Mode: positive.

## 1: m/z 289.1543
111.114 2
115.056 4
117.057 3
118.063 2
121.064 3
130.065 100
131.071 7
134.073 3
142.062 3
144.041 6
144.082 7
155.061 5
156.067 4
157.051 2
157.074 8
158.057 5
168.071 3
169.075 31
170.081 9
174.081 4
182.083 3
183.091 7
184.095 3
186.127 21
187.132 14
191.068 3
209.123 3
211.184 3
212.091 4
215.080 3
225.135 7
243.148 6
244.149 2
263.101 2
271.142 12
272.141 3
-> C16H21N2O3+; most likely C16H20N2O3 as [M+H]+. No structure assigned. Estimated probability 0.94. Elutes at 205 s.
Fragment ions: 130.065: C9H8N+ (loss of C7H13NO3); 169.075: C11H9N2+ (loss of C5H12O3); 183.091: C12H11N2+ (loss of C4H10O3); 186.127: C13H16N+ (loss of C3H5NO3); 243.148: C15H19N2O+ (loss of CH2O2); 271.142: C16H19N2O2+ (loss of H2O)

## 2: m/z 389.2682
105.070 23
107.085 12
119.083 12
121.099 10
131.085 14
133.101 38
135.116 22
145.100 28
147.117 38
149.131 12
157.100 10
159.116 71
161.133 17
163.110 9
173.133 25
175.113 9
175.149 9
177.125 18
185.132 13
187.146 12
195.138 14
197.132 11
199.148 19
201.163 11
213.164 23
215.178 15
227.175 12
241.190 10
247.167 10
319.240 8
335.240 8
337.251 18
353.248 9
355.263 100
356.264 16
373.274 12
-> Level 3: related to the [M+H-H2O]+ ion of 3a,4b,7a-trihydroxy-5b-cholanoic acid, CC(CCC(=O)O)C1CCC2C3C(O)CC4C(O)C(O)CCC4(C)C3CCC12C, with -H2 (-2.0157 Da). That gives C24H37O4+. The formula is firmer than the structure. Elutes at 298 s.
Fragment ions: 105.070: C8H9+; 107.085: C8H11+; 131.085: C10H11+; 133.101: C10H13+; 135.116: C10H15+; 145.100: C11H13+; 147.117: C11H15+; 149.131: C11H17+; 157.100: C12H13+; 159.116: C12H15+; 161.133: C12H17+; 173.133: C13H17+; 185.132: C14H17+; 195.138: C12H19O2+ (loss of C12H18O2); 197.132: C15H17+ (loss of C9H20O4); 199.148: C15H19+ (loss of C9H18O4); 201.163: C15H21+ (loss of C9H16O4); 213.164: C16H21+ (loss of C8H16O4); 215.178: C16H23+ (loss of C8H14O4); 247.167: C16H23O2+ (loss of C8H14O2); 353.248: C24H33O2+ (loss of 2 H2O)

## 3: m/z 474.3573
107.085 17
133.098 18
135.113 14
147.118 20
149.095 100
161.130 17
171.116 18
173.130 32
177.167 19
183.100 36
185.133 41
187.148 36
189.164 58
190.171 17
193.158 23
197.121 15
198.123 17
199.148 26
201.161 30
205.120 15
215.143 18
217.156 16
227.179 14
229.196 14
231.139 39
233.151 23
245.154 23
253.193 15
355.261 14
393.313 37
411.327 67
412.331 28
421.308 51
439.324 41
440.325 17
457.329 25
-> C29H48NO4+; most likely C29H44O4 as [M+NH4]+. No structure assigned. Estimated probability 0.95. Elutes at 384 s.
Candidates for C29H44O4 [M+NH4]+, with the chance of each: CC(C)=CCCC1=C2C(CC3(C)C2CC(O)C2C4(C)CCC(O)C(C)C4CCC23C)OC1=O 0.06; 30-Norhederagenin, C=C1CCC2(C(=O)O)CCC3(C)C(=CCC4C5(C)CCC(O)C(C)(CO)C5CCC43C)C2C1 0.03; CC1CCCC2(C(=O)O)CCC3(C)C(=CCC4C5(C)CC(=O)C(O)C(C)(C)C5CCC43C)C12 0.03; other 0.88
Fragment ions: 107.085: C8H11+; 149.095: C10H13O+; 171.116: C13H15+; 185.133: C14H17+; 187.148: C14H19+; 189.164: C14H21+; 190.171: C14H22+•; 193.158: C13H21O+; 199.148: C15H19+; 215.143: C15H19O+; 227.179: C17H23+; 253.193: C19H25+; 355.261: C24H35O2+ (loss of C5H13NO2); 393.313: C28H41O+ (loss of CH7NO3); 421.308: C29H41O2+ (loss of 2 H2O + NH3); 457.329: C29H45O4+ (loss of NH3)

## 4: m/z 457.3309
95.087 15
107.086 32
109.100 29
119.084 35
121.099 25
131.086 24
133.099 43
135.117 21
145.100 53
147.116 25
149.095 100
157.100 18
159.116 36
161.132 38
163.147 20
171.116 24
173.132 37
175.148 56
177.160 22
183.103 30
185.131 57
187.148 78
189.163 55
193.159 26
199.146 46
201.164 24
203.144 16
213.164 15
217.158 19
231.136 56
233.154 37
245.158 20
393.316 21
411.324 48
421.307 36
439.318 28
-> Ion formula C29H45O4+; adduct and structure open. Estimated probability 1.00. Elutes at 384 s.
Fragment ions: 107.086: C8H11+; 109.100: C8H13+; 119.084: C9H11+; 131.086: C10H11+; 145.100: C11H13+; 147.116: C11H15+; 149.095: C10H13O+; 157.100: C12H13+; 159.116: C12H15+; 161.132: C12H17+; 163.147: C12H19+; 171.116: C13H15+; 173.132: C13H17+; 175.148: C13H19+; 185.131: C14H17+; 187.148: C14H19+; 189.163: C14H21+; 193.159: C13H21O+; 213.164: C16H21+; 217.158: C15H21O+; 231.136: C15H19O2+; 233.154: C15H21O2+; 393.316: C28H41O+ (loss of CH2O2 + H2O); 411.324: C28H43O2+ (loss of CH2O2); 421.307: C29H41O2+ (loss of 2 H2O); 439.318: C29H43O3+ (loss of H2O)

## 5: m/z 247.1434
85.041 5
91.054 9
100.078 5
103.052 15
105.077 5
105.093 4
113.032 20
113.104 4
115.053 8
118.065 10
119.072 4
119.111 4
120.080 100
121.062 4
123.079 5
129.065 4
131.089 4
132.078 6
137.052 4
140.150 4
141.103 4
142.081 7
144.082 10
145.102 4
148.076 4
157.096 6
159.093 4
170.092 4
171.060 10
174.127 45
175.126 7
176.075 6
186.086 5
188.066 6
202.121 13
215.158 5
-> Ion formula C14H19N2O2+; adduct and structure open. Estimated probability 0.96. Elutes at 189 s.
Fragment ions: 91.054: C7H7+ (loss of C7H12N2O2); 118.065: C8H8N+ (loss of C6H11NO2); 120.080: C8H10N+ (loss of C6H9NO2); 123.079: C8H11O+ (loss of C6H8N2O); 157.096: C7H13N2O2+ (loss of C7H6); 174.127: C12H16N+ (loss of C2H3NO2); 202.121: C13H16NO+ (loss of CH3NO)

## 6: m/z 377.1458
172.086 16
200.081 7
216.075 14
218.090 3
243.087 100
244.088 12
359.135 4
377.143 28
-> [M+H]+ of C17H20N4O6. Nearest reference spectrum Riboflavin, c1(O)nc(=O)nc2n(CC(O)C(O)C(O)CO)c3cc(C)c(C)cc3nc1-2; the fit is partial, so an isomer is as likely. Elutes at 166 s.
Fragment ions: 172.086: C10H10N3+; 200.081: C11H10N3O+ (loss of C6H11NO5); 216.075: C11H10N3O2+ (loss of C6H11NO4); 243.087: C12H11N4O2+ (loss of C5H10O4); 359.135: C17H19N4O5+ (loss of H2O); 377.143: C17H21N4O6+ precursor

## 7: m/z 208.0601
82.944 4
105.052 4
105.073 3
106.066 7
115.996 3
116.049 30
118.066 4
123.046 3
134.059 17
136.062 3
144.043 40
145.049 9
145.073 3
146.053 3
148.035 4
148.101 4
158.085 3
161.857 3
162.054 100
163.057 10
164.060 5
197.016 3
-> C10H10NO4+; most likely C10H9NO4 as [M+H]+. No structure assigned. Class: Indoles and derivatives. Estimated probability 0.97. Elutes at 83 s.
Candidates for C10H9NO4 [M+H]+, with the chance of each: 2-(7-hydroxy-2-oxo-1,3-dihydroindol-3-yl)acetic acid, O=C(O)CC1C(=O)Nc2c(O)cccc21 0.14; 2-(6-hydroxy-2-oxo-1,3-dihydroindol-3-yl)acetic acid, O=C(O)CC1C(=O)Nc2cc(O)ccc21 0.05; 2-(5-hydroxy-2-oxo-1,3-dihydroindol-3-yl)acetic acid, O=C(O)CC1C(=O)Nc2ccc(O)cc21 (in silico) 0.03; other 0.78
Fragment ions: 106.066: C7H8N+ (loss of C3H2O4); 116.049: C8H6N+ (loss of C2H4O4); 134.059: C8H8NO+ (loss of C2H2O3); 144.043: C9H6NO+ (loss of CH2O2 + H2O); 162.054: C9H8NO2+ (loss of CH2O2)

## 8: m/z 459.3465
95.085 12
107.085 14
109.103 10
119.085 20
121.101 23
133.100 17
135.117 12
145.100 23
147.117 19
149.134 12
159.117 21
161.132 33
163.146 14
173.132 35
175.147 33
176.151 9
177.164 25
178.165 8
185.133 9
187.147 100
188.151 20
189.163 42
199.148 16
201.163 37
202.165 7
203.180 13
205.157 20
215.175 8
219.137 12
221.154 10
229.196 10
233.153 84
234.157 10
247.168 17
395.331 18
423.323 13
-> C29H47O4+; most likely C29H46O4 as [M+H]+. No structure assigned. Class: Prenol lipids. Estimated probability 0.98. Elutes at 367 s.
Fragment ions: 95.085: C7H11+; 107.085: C8H11+; 119.085: C9H11+; 121.101: C9H13+; 133.100: C10H13+; 135.117: C10H15+; 145.100: C11H13+; 147.117: C11H15+; 159.117: C12H15+; 161.132: C12H17+; 173.132: C13H17+; 175.147: C13H19+; 177.164: C13H21+; 185.133: C14H17+; 187.147: C14H19+; 189.163: C14H21+; 199.148: C15H19+; 201.163: C15H21+; 203.180: C15H23+; 205.157: C14H21O+; 219.137: C14H19O2+; 221.154: C14H21O2+; 233.153: C15H21O2+; 247.168: C16H23O2+; 395.331: C28H43O+ (loss of CH2O2 + H2O); 423.323: C29H43O2+ (loss of 2 H2O)

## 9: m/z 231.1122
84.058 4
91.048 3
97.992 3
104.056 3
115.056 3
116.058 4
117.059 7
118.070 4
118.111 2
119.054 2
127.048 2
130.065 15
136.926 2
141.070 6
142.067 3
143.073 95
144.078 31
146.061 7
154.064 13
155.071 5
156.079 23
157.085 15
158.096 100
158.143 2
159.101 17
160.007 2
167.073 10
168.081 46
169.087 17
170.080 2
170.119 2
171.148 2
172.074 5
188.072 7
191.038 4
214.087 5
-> [M+H]+ of C13H14N2O2: Tetrahydroharman-3-carboxylic acid, CC1NC(C(=O)O)Cc2c1[nH]c1ccccc21, or an isomer much like it. Estimated probability 0.94. Elutes at 97 s.
Candidates for C13H14N2O2 [M+H]+, with the chance of each: Tetrahydroharman-3-carboxylic acid, CC1NC(C(=O)O)Cc2c1[nH]c1ccccc21 0.47; CC1c2c([nH]c3ccccc23)CNC1C(=O)O 0.04; other 0.49
Fragment ions: 130.065: C9H8N+ (loss of C4H7NO2); 141.070: C11H9+ (loss of C2H6N2O2); 143.073: C10H9N+•; 158.096: C11H12N+ (loss of C2H3NO2); 167.073: C12H9N+•; 168.081: C12H10N+ (loss of CH5NO2); 169.087: C12H11N+•

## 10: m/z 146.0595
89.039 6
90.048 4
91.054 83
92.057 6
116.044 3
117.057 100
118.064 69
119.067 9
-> Ion formula C9H8NO+; adduct and structure open. Estimated probability 1.00. Elutes at 187 s.
Fragment ions: 91.054: C7H7+ (loss of C2HNO); 117.057: C8H7N+•; 118.064: C8H8N+ (loss of CO)

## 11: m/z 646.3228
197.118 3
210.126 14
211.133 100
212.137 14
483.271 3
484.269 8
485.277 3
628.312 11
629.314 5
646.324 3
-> C34H39F3N9O+ fits the precursor and fragments; [M+H]+ of C34H38F3N9O. Structure not assigned. Elutes at 303 s.
Fragment ions: 628.312: C34H37F3N9+ (loss of H2O); 646.324: C34H39F3N9O+ precursor

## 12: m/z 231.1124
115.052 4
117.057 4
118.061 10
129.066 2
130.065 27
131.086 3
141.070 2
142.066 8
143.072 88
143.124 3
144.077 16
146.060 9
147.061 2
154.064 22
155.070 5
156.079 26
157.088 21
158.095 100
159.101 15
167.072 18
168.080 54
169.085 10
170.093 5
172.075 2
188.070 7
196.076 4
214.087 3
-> Neutral formula C13H14N2O2 ([M+H]+); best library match Tetrahydroharman-3-carboxylic acid, SMILES CC1NC(C(=O)O)Cc2c1[nH]c1ccccc21. Elutes at 102 s.
Fragment ions: 129.066: C5H9N2O2+ (loss of C8H6); 130.065: C9H8N+ indolylmethyl (quinolinium); 131.086: C10H11+ (loss of C3H4N2O2); 141.070: C11H9+ (loss of C2H6N2O2); 143.072: C10H9N+•; 146.060: C9H8NO+ (loss of C4H7NO); 154.064: C11H8N+ (loss of C2H7NO2); 156.079: C11H10N+ (loss of C2H5NO2); 157.088: C11H11N+•; 158.095: C11H12N+ (loss of C2H3NO2); 167.072: C12H9N+•; 168.080: C12H10N+ (loss of CH5NO2)

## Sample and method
Organism: Mus musculus
Acquired on: impact
Method: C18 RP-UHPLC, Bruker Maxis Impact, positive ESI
Health: healthy
Extract: methanol-water (1:1)
Material: caecum tissue
Project: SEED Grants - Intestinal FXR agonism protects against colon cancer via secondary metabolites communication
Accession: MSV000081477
